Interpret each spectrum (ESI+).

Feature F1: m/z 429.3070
429.307 100 C21H41N4O5+ (precursor)
114.091 26 C6H12NO+
316.223 20 C15H30N3O4+
186.112 20 C9H16NO3+
299.197 14 C15H27N2O4+
203.139 12 C9H19N2O3+
227.175 11 C12H23N2O2+
96.081 8 C6H10N+
209.165 7 C12H21N2O+
412.280 6 C21H38N3O5+ loss of NH3
411.297 6 C21H39N4O4+ loss of H2O
90.055 5 C3H8NO2+
298.212 4 C15H28N3O3+
322.249 3 C18H32N3O2+
168.102 3 C9H14NO2+
340.261 3
113.107 2 C6H13N2+
126.091 2 C7H12NO+
Interpretation: Ion C21H41N4O5+, likely [M+H]+ of C21H40N4O5; structure open. Class: Carboxylic acids and derivatives. Retention 2.5 min.
Candidates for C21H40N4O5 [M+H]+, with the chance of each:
- NCCCCCC(=O)NCCCCCC(=O)NCCCCCC(=O)NCCC(=O)O (in silico): 0.17
- other: 0.83

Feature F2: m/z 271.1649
114.091 100 C6H12NO+
271.167 22 C13H23N2O4+ (precursor)
96.081 19 C6H10N+
157.097 19 C7H13N2O2+
130.086 6 C6H12NO2+
239.139 5 C12H19N2O3+ loss of CH4O
113.060 4 C6H9O2+
142.086 4
112.076 4
141.055 3
113.107 3
226.143 3
243.170 3
158.081 2
127.039 2
140.070 2
159.066 2
229.155 2
Interpretation: Composition C13H23N2O4+; not identified further. Retention 2.5 min.

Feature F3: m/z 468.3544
468.354 100 C24H46N5O4+ (precursor)
244.202 77 C12H26N3O2+
225.160 45 C12H21N2O2+
114.091 31 C6H12NO+
450.344 21 C24H44N5O3+ loss of H2O
227.175 21 C12H23N2O2+
338.244 19 C18H32N3O3+
208.133 16 C12H18NO2+
131.118 12 C6H15N2O+
96.081 10 C6H10N+
321.217 6 C18H29N2O3+
207.150 5 C12H19N2O+
112.076 4 C6H10NO+
95.049 3 C6H7O+
111.092 3
180.138 2
113.107 2
196.134 2
Interpretation: Composition C24H46N5O4+; not identified further. Retention 2.5 min.

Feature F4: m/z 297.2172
297.217 100 C16H29N2O3+ (precursor)
166.123 90 C10H16NO+
279.207 23 C16H27N2O2+ loss of H2O
138.128 3
121.101 2
Interpretation: Composition C16H29N2O3+; not identified further. Retention 2.5 min.

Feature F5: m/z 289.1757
114.091 100 C6H12NO+
271.165 50 C13H23N2O4+ loss of H2O
254.139 42 C13H20NO4+ loss of H2O + NH3
240.123 31 C12H18NO4+ loss of CH7NO
127.075 29 C7H11O2+
272.150 27 C13H22NO5+ loss of NH3
85.065 26 C5H9O+
112.076 24 C6H10NO+
131.118 23 C6H15N2O+
128.071 22 C6H10NO2+
222.113 18 C12H16NO3+ loss of CH9NO2
257.150 15 C12H21N2O4+ loss of CH4O
84.081 11 C5H10N+
111.044 9 C6H7O2+
96.081 9 C6H10N+
194.118 8 C11H16NO2+ loss of C2H9NO3
100.076 8 C5H10NO+
99.044 7 C5H7O2+
Interpretation: Composition C13H25N2O5+; not identified further. Retention 2.5 min.

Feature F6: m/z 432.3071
432.307 100 C21H42N3O6+ (precursor)
114.091 47 C6H12NO+
227.175 21 C12H23N2O2+
130.159 17 C8H20N+
414.296 16 C21H40N3O5+ loss of H2O
302.196 15 C15H28NO5+
96.081 15 C6H10N+
319.223 14 C15H31N2O5+
209.165 12 C12H21N2O+
340.259 11 C18H34N3O3+ loss of C3H8O3
322.249 9 C18H32N3O2+
228.159 9 C12H22NO3+
301.212 9 C15H29N2O4+
415.281 8 C21H39N2O6+ loss of NH3
397.113 5
379.100 4
188.128 4 C9H18NO3+
245.186 3 C12H25N2O3+
Interpretation: Ion C21H42N3O6+, likely [M+H]+ of C21H41N3O6; structure open. Retention 2.6 min.

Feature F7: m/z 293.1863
293.187 100 C16H25N2O3+ (precursor)
162.091 71 C10H12NO+
134.096 27 C9H12N+
206.118 19 C12H16NO2+ loss of C4H9NO
275.139 7
247.145 7 C14H19N2O2+ loss of C2H6O
161.107 6 C10H13N2+
114.091 5 C6H12NO+
275.102 4
275.176 3
132.102 2
249.159 2
276.124 2
247.107 2
122.060 2
261.122 1
Interpretation: Formula C16H24N2O3 ([M+H]+), rings plus double bonds: 6. No structure assigned. Retention 2.5 min.

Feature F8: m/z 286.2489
286.249 100 C15H32N3O2+ (precursor)
156.138 85 C9H18NO+
114.091 45 C6H12NO+
173.165 41 C9H21N2O+
269.222 32 C15H29N2O2+ loss of NH3
142.123 9 C8H16NO+
227.175 7 C12H23N2O2+ loss of C3H9N
268.238 6 C15H30N3O+ loss of H2O
96.081 6 C6H10N+
209.165 3
155.154 2
269.188 2
131.118 2
Interpretation: Ion C15H32N3O2+, likely [M+H]+ of C15H31N3O2; structure open. Retention 2.5 min.
Candidates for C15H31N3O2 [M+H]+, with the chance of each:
- 6-amino-N-[6-oxo-6-(propylamino)hexyl]hexanamide, CCCNC(=O)CCCCCNC(=O)CCCCCN: 0.30
- other: 0.70

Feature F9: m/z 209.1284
192.102 100 C11H14NO2+ loss of NH3
96.044 17 C5H6NO+
164.107 12 C10H14NO+ loss of CH3NO
209.128 11 C11H17N2O2+ (precursor)
114.091 7 C6H12NO+ loss of C5H5NO
Interpretation: Composition C11H17N2O2+; not identified further. Retention 2.6 min.

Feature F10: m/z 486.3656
486.365 100 C24H48N5O5+ (precursor)
114.091 17 C6H12NO+
373.281 14 C18H37N4O4+
243.170 9 C12H23N2O3+
227.175 8 C12H23N2O2+
260.197 7 C12H26N3O3+
356.254 6 C18H34N3O4+
96.081 5 C6H10N+
209.165 5 C12H21N2O+
468.355 4 C24H46N5O4+ loss of H2O
84.081 4 C5H10N+
469.340 4 C24H45N4O5+ loss of NH3
147.113 3 C6H15N2O2+
130.086 3 C6H12NO2+
244.202 3 C12H26N3O2+
338.244 3 C18H32N3O3+
198.149 3 C11H20NO2+
131.118 2 C6H15N2O+
Interpretation: Ion C24H48N5O5+, likely [M+H]+ of C24H47N5O5; structure open. Class: Carboxylic acids and derivatives. Retention 2.5 min.

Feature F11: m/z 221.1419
204.115 100 C10H19ClNO+ loss of NH3
221.143 36 C10H22ClN2O+ (precursor)
91.031 28 C4H8Cl+
114.091 17 C6H12NO+
108.057 10 C4H11ClN+
96.081 2
79.054 2
Interpretation: Ion C10H22ClN2O+, likely [M+H]+ of C10H21ClN2O; structure open. Retention 2.5 min.
Candidates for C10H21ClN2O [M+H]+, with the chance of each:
- NCCCCCC(=O)NCCCCCl (in silico): 0.17
- other: 0.83

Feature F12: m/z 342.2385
212.128 100 C11H18NO3+
194.118 98 C11H16NO2+
131.118 53 C6H15N2O+
152.107 38 C9H14NO+
114.091 27 C6H12NO+
342.239 23 C17H32N3O4+ (precursor)
176.107 19 C11H14NO+
98.060 7 C5H8NO+
229.154 5 C11H21N2O3+
324.228 4 C17H30N3O3+ loss of H2O
84.081 4
132.102 3
110.060 2
96.081 2
Interpretation: Composition C17H32N3O4+; not identified further. Retention 2.4 min.

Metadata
Source given for the study: environmental samples
MS platform: Q Exactive
Method: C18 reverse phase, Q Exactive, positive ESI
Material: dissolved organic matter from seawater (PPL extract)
Extract: solid phase extraction (PPL), methanol
Project: Lab ETNP 2017 and 2018
Keywords: DOM, marine metabolomes
